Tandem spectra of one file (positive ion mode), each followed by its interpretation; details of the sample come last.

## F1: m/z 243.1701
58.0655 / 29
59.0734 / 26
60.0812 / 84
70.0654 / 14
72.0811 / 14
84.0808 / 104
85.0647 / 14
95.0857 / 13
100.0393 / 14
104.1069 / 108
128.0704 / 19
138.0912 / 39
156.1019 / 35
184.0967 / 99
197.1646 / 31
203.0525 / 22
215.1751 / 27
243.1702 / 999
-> Ion formula C12H23N2O3+; adduct and structure open. RT 18 s.
Fragment ions: 58.0655 C3H8N+ | 60.0812 C3H10N+ | 70.0654 C4H8N+ | 72.0811 C4H10N+ | 84.0808 C5H10N+ | 85.0647 C5H9O+ | 95.0857 C7H11+ | 100.0393 C4H6NO2+ | 104.1069 C5H14NO+ | 128.0704 C6H10NO2+ | 138.0912 C8H12NO+ | 156.1019 C8H14NO2+ (C4H9NO lost) | 184.0967 C9H14NO3+ (C3H9N lost) | 197.1646 C11H21N2O+ (CH2O2 lost) | 215.1751 C11H23N2O2+ (CO lost) | 243.1702 C12H23N2O3+ precursor

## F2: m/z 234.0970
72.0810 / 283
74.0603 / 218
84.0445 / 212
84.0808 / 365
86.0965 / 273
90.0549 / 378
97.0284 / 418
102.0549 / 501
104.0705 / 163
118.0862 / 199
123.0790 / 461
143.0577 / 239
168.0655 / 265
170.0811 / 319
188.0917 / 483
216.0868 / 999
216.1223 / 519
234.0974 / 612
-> Ion formula C9H16NO6+; adduct and structure open. Class: Carboxylic acids and derivatives. RT 20 s.
Fragment ions: 72.0810 C4H10N+ | 74.0603 C3H8NO+ | 84.0445 C4H6NO+ | 84.0808 C5H10N+ | 86.0965 C5H12N+ | 90.0549 C3H8NO2+ | 97.0284 C5H5O2+ | 102.0549 C4H8NO2+ | 104.0705 C4H10NO2+ | 118.0862 C5H12NO2+ | 168.0655 C8H10NO3+ (CH6O3 lost) | 170.0811 C8H12NO3+ (CH2O2 + H2O lost) | 188.0917 C8H14NO4+ (CH2O2 lost) | 216.0868 C9H14NO5+ (H2O lost) | 234.0974 C9H16NO6+ precursor

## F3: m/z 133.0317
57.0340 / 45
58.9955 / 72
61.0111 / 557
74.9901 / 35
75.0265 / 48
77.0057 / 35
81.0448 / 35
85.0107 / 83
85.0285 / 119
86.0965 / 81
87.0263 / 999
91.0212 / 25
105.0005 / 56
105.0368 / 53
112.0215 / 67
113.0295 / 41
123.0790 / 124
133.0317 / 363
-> Likely formula C5H8O2S ([M+H]+, ion C5H9O2S+). RT 20 s.
Candidates for C5H8O2S [M+H]+, with the chance of each: 42% 3-methylsulfanyloxolan-2-one, CSC1CCOC1=O | 58% something else
Fragment ions: 57.0340 C3H5O+ (C2H4OS lost) | 58.9955 C2H3S+ (C3H6O2 lost) | 61.0111 C2H5S+ (C3H4O2 lost) | 75.0265 C3H7S+ (C2H2O2 lost) | 85.0107 C4H5S+ (CH4O2 lost) | 85.0285 C4H5O2+ (CH4S lost) | 87.0263 C4H7S+ (CH2O2 lost) | 105.0005 C3H5O2S+ (C2H4 lost) | 105.0368 C4H9OS+ (CO lost) | 133.0317 C5H9O2S+ precursor

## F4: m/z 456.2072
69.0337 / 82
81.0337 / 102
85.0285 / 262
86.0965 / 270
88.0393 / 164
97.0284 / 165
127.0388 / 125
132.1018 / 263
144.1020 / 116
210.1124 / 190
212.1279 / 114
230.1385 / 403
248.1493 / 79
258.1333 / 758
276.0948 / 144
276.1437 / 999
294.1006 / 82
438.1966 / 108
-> Ion formula C18H34NO12+; adduct and structure open. RT 23 s.
Fragment ions: 69.0337 C4H5O+ | 81.0337 C5H5O+ | 85.0285 C4H5O2+ | 86.0965 C5H12N+ | 88.0393 C3H6NO2+ | 97.0284 C5H5O2+ | 127.0388 C6H7O3+ | 132.1018 C6H14NO2+ | 144.1020 C7H14NO2+ | 210.1124 C11H16NO3+ | 212.1279 C11H18NO3+ | 230.1385 C11H20NO4+ | 248.1493 C11H22NO5+ | 258.1333 C12H20NO5+ | 276.1437 C12H22NO6+ | 438.1966 C18H32NO11+ (H2O lost)

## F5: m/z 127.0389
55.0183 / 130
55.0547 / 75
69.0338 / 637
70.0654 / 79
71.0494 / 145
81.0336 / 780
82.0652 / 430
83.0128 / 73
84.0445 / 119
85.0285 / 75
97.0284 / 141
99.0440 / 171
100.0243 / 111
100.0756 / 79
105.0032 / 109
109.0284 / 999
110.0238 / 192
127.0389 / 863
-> Ion formula C6H7O3+; adduct and structure open. RT 24 s.
Fragment ions: 55.0183 C3H3O+ (C3H4O2 lost) | 55.0547 C4H7+ (C2O3 lost) | 69.0338 C4H5O+ (C2H2O2 lost) | 71.0494 C4H7O+ (C2O2 lost) | 81.0336 C5H5O+ (CH2O2 lost) | 83.0128 C4H3O2+ (C2H4O lost) | 85.0285 C4H5O2+ (C2H2O lost) | 97.0284 C5H5O2+ (CH2O lost) | 99.0440 C5H7O2+ (CO lost) | 109.0284 C6H5O2+ (H2O lost) | 127.0389 C6H7O3+ precursor

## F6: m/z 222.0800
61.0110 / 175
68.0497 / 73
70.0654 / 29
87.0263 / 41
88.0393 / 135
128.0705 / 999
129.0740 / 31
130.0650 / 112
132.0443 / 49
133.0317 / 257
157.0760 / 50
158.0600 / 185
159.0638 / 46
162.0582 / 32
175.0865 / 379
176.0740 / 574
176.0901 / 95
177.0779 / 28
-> Likely formula C8H15NO4S ([M+H]+, ion C8H16NO4S+). Class: Carboxylic acids and derivatives. RT 24 s.
Fragment ions: 61.0110 C2H5S+ | 68.0497 C4H6N+ | 87.0263 C4H7S+ | 88.0393 C3H6NO2+ | 128.0705 C6H10NO2+ (C2H6O2S lost) | 132.0443 C8H6NO+ (H10O3S lost) | 133.0317 C5H9O2S+ (C3H7NO2 lost) | 176.0740 C7H14NO2S+ (CH2O2 lost)

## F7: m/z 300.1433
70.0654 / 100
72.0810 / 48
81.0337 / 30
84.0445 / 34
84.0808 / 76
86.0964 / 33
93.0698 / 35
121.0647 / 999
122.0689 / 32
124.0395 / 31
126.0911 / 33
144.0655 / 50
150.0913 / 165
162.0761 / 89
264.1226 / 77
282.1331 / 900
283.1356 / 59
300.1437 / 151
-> Likely formula C14H21NO6 ([M+H]+, ion C14H22NO6+). RT 26 s.
Candidates for C14H21NO6 [M+H]+, with the chance of each: 7% OCC1OC(O)(CNCCc2ccc(O)cc2)C(O)C1O (in silico) | 7% O=C(CNCCc1ccc(O)cc1)C(O)C(O)C(O)CO (in silico) | 86% something else
Fragment ions: 70.0654 C4H8N+ | 72.0810 C4H10N+ | 84.0808 C5H10N+ | 121.0647 C8H9O+ | 144.0655 C6H10NO3+ | 150.0913 C9H12NO+ | 162.0761 C6H12NO4+ | 264.1226 C14H18NO4+ (2 H2O lost) | 282.1331 C14H20NO5+ (H2O lost) | 300.1437 C14H22NO6+ precursor

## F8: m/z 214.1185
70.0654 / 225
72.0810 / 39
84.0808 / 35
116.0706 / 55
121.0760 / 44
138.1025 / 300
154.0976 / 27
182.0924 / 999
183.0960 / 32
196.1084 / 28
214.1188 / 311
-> Likely formula C9H15N3O3 ([M+H]+, ion C9H16N3O3+). Class: Carboxylic acids and derivatives. RT 26 s.
Fragment ions: 70.0654 C4H8N+ | 116.0706 C5H10NO2+ (C4H6N2O lost) | 121.0760 C7H9N2+ (C2H7NO3 lost) | 138.1025 C7H12N3+ (C2H4O3 lost) | 182.0924 C8H12N3O2+ (CH4O lost) | 214.1188 C9H16N3O3+ precursor

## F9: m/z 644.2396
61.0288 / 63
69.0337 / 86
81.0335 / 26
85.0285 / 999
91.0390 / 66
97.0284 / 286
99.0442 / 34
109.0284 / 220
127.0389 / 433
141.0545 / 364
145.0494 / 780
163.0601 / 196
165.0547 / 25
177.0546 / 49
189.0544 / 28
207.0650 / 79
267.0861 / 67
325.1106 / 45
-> Ion formula C25H42NO18+; adduct and structure open. RT 26 s.
Fragment ions: 61.0288 C2H5O2+ | 69.0337 C4H5O+ | 85.0285 C4H5O2+ | 91.0390 C3H7O3+ | 97.0284 C5H5O2+ | 109.0284 C6H5O2+ | 127.0389 C6H7O3+ | 141.0545 C7H9O3+ | 145.0494 C6H9O4+ | 163.0601 C6H11O5+ | 177.0546 C10H9O3+ | 207.0650 C11H11O4+ | 267.0861 C13H15O6+

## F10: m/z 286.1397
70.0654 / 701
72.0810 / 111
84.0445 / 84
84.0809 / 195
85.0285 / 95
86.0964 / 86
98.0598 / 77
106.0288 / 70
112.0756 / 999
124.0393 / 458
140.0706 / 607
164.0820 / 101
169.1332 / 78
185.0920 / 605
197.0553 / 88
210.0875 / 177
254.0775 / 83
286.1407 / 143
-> Likely formula C12H19N3O5 ([M+H]+, ion C12H20N3O5+). RT 27 s.
Fragment ions: 70.0654 C4H8N+ | 72.0810 C4H10N+ | 84.0445 C4H6NO+ | 84.0809 C5H10N+ | 85.0285 C4H5O2+ | 86.0964 C5H12N+ | 98.0598 C5H8NO+ | 106.0288 C6H4NO+ | 112.0756 C6H10NO+ | 124.0393 C6H6NO2+ | 140.0706 C7H10NO2+ | 164.0820 C8H10N3O+ | 169.1332 C9H17N2O+ | 185.0920 C8H13N2O3+ | 197.0553 C8H9N2O4+ (C4H11NO lost) | 210.0875 C9H12N3O3+ (C3H8O2 lost) | 286.1407 C12H20N3O5+ precursor

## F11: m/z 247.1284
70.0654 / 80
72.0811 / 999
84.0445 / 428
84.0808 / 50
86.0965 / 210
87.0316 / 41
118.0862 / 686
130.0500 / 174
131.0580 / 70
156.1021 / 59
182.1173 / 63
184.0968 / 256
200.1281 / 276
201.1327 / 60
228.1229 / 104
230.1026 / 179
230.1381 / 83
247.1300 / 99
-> Level 3: related to the [M+H]+ ion of gamma-Glutamylleucine, CC(C)CC(N=C(O)CCC(N)C(=O)O)C(=O)O, with -CH2 (-14.0157 Da). That gives C10H18N2O5 ([M+H]+). The scaffold is a hypothesis. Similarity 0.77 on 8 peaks. RT 27 s.
Fragment ions: 72.0811 C4H10N+ | 84.0445 C4H6NO+ | 86.0965 C5H12N+ | 118.0862 C5H12NO2+ | 130.0500 C5H8NO3+ | 156.1021 C8H14NO2+ (C2H5NO3 lost) | 184.0968 C9H14NO3+ (CH5NO2 lost) | 230.1026 C10H16NO5+ (NH3 lost) | 247.1300 C10H19N2O5+ precursor

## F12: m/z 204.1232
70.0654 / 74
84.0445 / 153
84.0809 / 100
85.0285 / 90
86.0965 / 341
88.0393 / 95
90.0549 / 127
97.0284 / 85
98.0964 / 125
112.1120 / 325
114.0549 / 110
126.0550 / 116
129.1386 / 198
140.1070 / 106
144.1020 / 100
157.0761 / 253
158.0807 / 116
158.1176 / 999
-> Ion formula C9H18NO4+; adduct and structure open. Class: Carboxylic acids and derivatives. RT 28 s.
Fragment ions: 70.0654 C4H8N+ | 84.0445 C4H6NO+ | 84.0809 C5H10N+ | 85.0285 C4H5O2+ | 86.0965 C5H12N+ | 88.0393 C3H6NO2+ | 90.0549 C3H8NO2+ | 97.0284 C5H5O2+ | 98.0964 C6H12N+ | 112.1120 C7H14N+ (C2H4O4 lost) | 114.0549 C5H8NO2+ (C4H10O2 lost) | 126.0550 C6H8NO2+ (C3H10O2 lost) | 140.1070 C8H14NO+ (CH2O2 + H2O lost) | 144.1020 C7H14NO2+ (C2H4O2 lost) | 158.1176 C8H16NO2+ (CH2O2 lost)

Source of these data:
Source given for the study: C57BL/6N
Mass spectrometer: Q Exactive
Study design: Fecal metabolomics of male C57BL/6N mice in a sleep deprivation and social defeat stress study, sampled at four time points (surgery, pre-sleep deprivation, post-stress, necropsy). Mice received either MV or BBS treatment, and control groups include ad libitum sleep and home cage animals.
Material: control food
Method: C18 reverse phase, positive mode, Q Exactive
Latitude and longitude as deposited: 42.06 N, 87.67 W
Extract: methanol-water (1:1)
Time: pre sleep deprivation
Data set: ONR Primary - Stool
Keywords: sleep, GNPS, ONR, Stool, Metabolomics
